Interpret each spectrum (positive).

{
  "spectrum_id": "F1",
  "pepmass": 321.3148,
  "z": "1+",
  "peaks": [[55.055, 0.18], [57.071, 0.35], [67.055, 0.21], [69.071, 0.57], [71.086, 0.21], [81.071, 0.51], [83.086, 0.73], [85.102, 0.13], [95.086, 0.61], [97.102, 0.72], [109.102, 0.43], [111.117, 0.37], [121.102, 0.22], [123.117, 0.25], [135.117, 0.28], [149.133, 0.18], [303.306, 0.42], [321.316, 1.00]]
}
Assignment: Ion formula C22H41O+; adduct and structure open. Estimated probability 1.00. Elutes at 13.9 min.
Fragment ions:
- 55.055 = C4H7+
- 57.071 = C4H9+
- 67.055 = C5H7+
- 69.071 = C5H9+
- 71.086 = C5H11+
- 81.071 = C6H9+
- 83.086 = C6H11+
- 85.102 = C6H13+
- 95.086 = C7H11+
- 97.102 = C7H13+
- 109.102 = C8H13+
- 111.117 = C8H15+
- 121.102 = C9H13+
- 123.117 = C9H15+
- 135.117 = C10H15+
- 149.133 = C11H17+
- 303.306 = C22H39+
- 321.316 = C22H41O+ (precursor)

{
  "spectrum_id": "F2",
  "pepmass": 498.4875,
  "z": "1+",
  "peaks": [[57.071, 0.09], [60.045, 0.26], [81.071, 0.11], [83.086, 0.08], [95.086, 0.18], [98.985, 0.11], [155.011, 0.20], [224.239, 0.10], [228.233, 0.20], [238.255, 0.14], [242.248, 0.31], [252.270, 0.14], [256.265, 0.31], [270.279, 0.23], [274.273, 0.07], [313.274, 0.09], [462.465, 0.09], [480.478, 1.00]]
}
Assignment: Ion C31H64NO3+, likely [M+H]+ of C31H63NO3; structure open. Estimated probability 0.96. Elutes at 13.9 min.
Fragment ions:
- 57.071 = C4H9+
- 60.045 = C2H6NO+
- 81.071 = C6H9+
- 83.086 = C6H11+
- 95.086 = C7H11+
- 224.239 = C15H30N+
- 228.233 = C14H30NO+
- 238.255 = C16H32N+
- 242.248 = C15H32NO+
- 252.270 = C17H34N+
- 256.265 = C16H34NO+
- 270.279 = C17H36NO+
- 480.478 = C31H62NO2+

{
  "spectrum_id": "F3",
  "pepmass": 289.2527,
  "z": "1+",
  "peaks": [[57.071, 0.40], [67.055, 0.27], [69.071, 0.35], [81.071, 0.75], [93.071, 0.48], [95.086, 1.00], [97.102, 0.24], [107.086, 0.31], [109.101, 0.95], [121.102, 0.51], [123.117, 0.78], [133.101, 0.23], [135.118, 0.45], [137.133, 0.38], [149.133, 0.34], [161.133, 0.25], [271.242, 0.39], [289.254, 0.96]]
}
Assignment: Ion formula C20H33O+; adduct and structure open. Estimated probability 1.00. Elutes at 13.9 min.
Fragment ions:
- 57.071 = C4H9+
- 67.055 = C5H7+
- 69.071 = C5H9+
- 81.071 = C6H9+
- 93.071 = C7H9+
- 95.086 = C7H11+
- 97.102 = C7H13+
- 107.086 = C8H11+
- 109.101 = C8H13+
- 121.102 = C9H13+
- 123.117 = C9H15+
- 133.101 = C10H13+
- 135.118 = C10H15+
- 137.133 = C10H17+
- 149.133 = C11H17+
- 161.133 = C12H17+
- 271.242 = C20H31+
- 289.254 = C20H33O+ (precursor)

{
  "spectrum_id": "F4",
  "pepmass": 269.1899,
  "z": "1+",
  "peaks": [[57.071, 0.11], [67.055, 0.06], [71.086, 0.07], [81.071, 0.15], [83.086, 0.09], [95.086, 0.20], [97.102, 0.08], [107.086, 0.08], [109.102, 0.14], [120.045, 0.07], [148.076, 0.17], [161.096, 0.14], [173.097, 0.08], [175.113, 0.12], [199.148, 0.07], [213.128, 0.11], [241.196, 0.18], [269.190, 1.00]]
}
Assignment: Ion formula C19H25O+; adduct and structure open. Estimated probability 1.00. Elutes at 13.9 min.
Fragment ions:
- 57.071 = C4H9+
- 67.055 = C5H7+
- 71.086 = C5H11+
- 81.071 = C6H9+
- 83.086 = C6H11+
- 95.086 = C7H11+
- 97.102 = C7H13+
- 107.086 = C8H11+
- 109.102 = C8H13+
- 161.096 = C11H13O+
- 173.097 = C12H13O+
- 175.113 = C12H15O+
- 199.148 = C15H19+
- 213.128 = C15H17O+
- 241.196 = C18H25+
- 269.190 = C19H25O+ (precursor)

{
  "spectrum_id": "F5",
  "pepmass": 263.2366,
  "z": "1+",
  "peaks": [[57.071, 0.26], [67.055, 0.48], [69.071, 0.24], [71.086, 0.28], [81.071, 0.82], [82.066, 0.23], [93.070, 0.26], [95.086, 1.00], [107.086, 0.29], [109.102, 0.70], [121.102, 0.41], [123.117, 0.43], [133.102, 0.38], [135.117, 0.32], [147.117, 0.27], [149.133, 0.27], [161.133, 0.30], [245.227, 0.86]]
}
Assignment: Neutral formula C18H30O ([M+H]+); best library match 2,4,6-Tri-tert-butylphenol, SMILES CC(C)(C)c1cc(C(C)(C)C)c(O)c(C(C)(C)C)c1. Elutes at 13.9 min.
Fragment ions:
- 57.071 = C4H9+
- 67.055 = C5H7+
- 69.071 = C5H9+
- 81.071 = C6H9+
- 93.070 = C7H9+
- 95.086 = C7H11+
- 107.086 = C8H11+
- 109.102 = C8H13+
- 121.102 = C9H13+
- 123.117 = C9H15+
- 133.102 = C10H13+
- 135.117 = C10H15+
- 147.117 = C11H15+
- 149.133 = C11H17+
- 161.133 = C12H17+
- 245.227 = C18H29+

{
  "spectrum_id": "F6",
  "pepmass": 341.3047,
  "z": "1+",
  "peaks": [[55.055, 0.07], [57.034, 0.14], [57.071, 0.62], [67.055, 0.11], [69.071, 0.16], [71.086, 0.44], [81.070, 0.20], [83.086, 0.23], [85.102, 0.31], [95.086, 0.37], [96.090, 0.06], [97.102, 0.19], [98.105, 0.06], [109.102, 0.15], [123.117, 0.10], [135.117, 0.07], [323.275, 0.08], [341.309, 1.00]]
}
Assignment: No annotation. Elutes at 13.9 min.

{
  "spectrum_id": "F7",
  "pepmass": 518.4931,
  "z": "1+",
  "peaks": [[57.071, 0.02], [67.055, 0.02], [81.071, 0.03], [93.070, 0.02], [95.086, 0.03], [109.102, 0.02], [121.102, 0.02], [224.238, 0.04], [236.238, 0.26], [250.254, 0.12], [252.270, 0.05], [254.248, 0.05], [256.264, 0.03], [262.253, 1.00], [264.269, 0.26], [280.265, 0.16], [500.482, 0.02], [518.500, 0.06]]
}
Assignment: Ion formula C34H64NO2+; adduct and structure open. Estimated probability 1.00. Elutes at 14.0 min.
Fragment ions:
- 224.238 = C15H30N+
- 236.238 = C16H30N+
- 250.254 = C17H32N+
- 252.270 = C17H34N+
- 262.253 = C18H32N+
- 264.269 = C18H34N+
- 280.265 = C18H34NO+
- 518.500 = C34H64NO2+ (precursor)

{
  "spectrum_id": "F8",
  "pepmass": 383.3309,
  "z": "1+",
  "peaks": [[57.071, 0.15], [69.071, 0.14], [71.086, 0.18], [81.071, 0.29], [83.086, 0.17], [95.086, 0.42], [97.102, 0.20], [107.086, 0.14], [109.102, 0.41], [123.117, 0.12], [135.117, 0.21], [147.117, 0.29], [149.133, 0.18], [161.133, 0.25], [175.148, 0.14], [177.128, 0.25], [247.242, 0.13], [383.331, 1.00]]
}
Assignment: Ion formula C27H43O+; adduct and structure open. Estimated probability 0.99. Elutes at 14.0 min.
Fragment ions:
- 57.071 = C4H9+
- 69.071 = C5H9+
- 71.086 = C5H11+
- 81.071 = C6H9+
- 83.086 = C6H11+
- 95.086 = C7H11+
- 97.102 = C7H13+
- 107.086 = C8H11+
- 109.102 = C8H13+
- 123.117 = C9H15+
- 135.117 = C10H15+
- 147.117 = C11H15+
- 149.133 = C11H17+
- 161.133 = C12H17+
- 175.148 = C13H19+
- 177.128 = C12H17O+
- 383.331 = C27H43O+ (precursor)

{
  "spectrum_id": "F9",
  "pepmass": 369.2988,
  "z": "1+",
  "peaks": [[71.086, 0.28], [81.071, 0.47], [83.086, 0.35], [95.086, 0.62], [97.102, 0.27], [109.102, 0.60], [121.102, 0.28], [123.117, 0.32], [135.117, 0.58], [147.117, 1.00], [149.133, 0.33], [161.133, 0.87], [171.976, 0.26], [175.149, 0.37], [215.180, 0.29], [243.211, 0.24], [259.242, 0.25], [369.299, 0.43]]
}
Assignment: Ion formula C22H41O4+; adduct and structure open. Estimated probability 0.95. Elutes at 14.0 min.
Fragment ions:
- 71.086 = C5H11+
- 81.071 = C6H9+
- 83.086 = C6H11+
- 95.086 = C7H11+
- 97.102 = C7H13+
- 109.102 = C8H13+
- 121.102 = C9H13+
- 123.117 = C9H15+
- 135.117 = C10H15+
- 147.117 = C11H15+
- 149.133 = C11H17+
- 161.133 = C12H17+
- 175.149 = C13H19+
- 369.299 = C22H41O4+ (precursor)

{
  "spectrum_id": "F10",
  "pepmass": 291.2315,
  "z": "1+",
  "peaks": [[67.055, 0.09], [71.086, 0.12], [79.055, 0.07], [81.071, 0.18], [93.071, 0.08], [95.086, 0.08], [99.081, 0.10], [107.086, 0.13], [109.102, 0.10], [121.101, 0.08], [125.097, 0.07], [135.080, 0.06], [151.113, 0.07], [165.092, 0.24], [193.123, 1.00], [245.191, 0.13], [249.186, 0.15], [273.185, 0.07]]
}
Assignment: Ion formula C19H31O2+; adduct and structure open. Estimated probability 1.00. Elutes at 14.0 min.
Fragment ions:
- 67.055 = C5H7+
- 71.086 = C5H11+
- 79.055 = C6H7+
- 81.071 = C6H9+
- 93.071 = C7H9+
- 95.086 = C7H11+
- 99.081 = C6H11O+
- 107.086 = C8H11+
- 109.102 = C8H13+
- 121.101 = C9H13+
- 125.097 = C8H13O+
- 135.080 = C9H11O+
- 151.113 = C10H15O+
- 165.092 = C10H13O2+
- 193.123 = C12H17O2+
- 245.191 = C17H25O+
- 249.186 = C16H25O2+

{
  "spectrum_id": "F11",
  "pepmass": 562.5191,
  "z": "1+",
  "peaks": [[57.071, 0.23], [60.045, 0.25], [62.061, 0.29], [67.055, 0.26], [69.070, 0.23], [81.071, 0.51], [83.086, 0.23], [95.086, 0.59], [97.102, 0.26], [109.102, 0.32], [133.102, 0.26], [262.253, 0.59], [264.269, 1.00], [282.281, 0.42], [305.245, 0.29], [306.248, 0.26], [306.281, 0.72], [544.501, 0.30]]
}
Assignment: Level 3: Cer 36:3;O2 | C36H67NO3 | [M+H]+. Elutes at 14.0 min.
Fragment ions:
- 57.071 = C4H9+
- 60.045 = C2H6NO+
- 62.061 = C2H8NO+
- 67.055 = C5H7+
- 69.070 = C5H9+
- 81.071 = C6H9+
- 83.086 = C6H11+
- 95.086 = C7H11+
- 97.102 = C7H13+
- 109.102 = C8H13+
- 133.102 = C10H13+
- 282.281 = C18H36NO+
- 306.281 = C20H36NO+

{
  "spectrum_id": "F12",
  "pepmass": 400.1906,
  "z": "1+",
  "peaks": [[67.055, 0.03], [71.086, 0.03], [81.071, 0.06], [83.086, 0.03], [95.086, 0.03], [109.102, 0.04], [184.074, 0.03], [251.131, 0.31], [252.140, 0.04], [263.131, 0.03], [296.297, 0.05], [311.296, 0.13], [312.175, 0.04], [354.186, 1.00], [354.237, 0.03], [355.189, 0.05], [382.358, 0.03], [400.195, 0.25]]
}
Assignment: Ion C26H26NO3+; neutral C26H25NO3, RDBE 15; structure open. Elutes at 14.0 min.
Fragment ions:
- 81.071 = C6H9+
- 251.131 = C17H17NO+•
- 312.175 = C23H22N+
- 354.186 = C25H24NO+
- 400.195 = C26H26NO3+ (precursor)

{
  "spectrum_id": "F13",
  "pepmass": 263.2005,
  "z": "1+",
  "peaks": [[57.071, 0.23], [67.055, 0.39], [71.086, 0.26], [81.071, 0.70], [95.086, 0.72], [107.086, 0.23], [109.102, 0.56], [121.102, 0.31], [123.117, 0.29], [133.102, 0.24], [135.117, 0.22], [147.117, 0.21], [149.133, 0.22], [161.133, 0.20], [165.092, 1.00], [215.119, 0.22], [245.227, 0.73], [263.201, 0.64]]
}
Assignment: Ion formula C17H27O2+; adduct and structure open. Estimated probability 1.00. Elutes at 14.0 min.
Fragment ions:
- 57.071 = C4H9+
- 67.055 = C5H7+
- 71.086 = C5H11+
- 81.071 = C6H9+
- 95.086 = C7H11+
- 107.086 = C8H11+
- 109.102 = C8H13+
- 121.102 = C9H13+
- 123.117 = C9H15+
- 133.102 = C10H13+
- 135.117 = C10H15+
- 147.117 = C11H15+
- 149.133 = C11H17+
- 161.133 = C12H17+
- 165.092 = C10H13O2+
- 263.201 = C17H27O2+ (precursor)

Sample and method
Source given for the study: cereal vinegar sediment (food)
Mass spectrometer: Q Exactive HF-X
Material: cereal vinegar sediment
Extract: 80% methanol
Method: positive mode, HSS T3, Q Exactive HF-X
Study: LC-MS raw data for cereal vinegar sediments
Keywords: cereal vinegar sediment, LC-MS
